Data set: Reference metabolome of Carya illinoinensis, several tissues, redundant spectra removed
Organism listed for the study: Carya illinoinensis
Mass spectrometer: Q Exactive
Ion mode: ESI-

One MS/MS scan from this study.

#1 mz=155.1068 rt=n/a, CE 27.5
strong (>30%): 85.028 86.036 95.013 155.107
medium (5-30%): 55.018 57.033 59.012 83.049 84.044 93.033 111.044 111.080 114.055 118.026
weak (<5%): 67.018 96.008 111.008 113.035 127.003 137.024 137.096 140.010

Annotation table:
1 (155.1068): No confident match or formula.
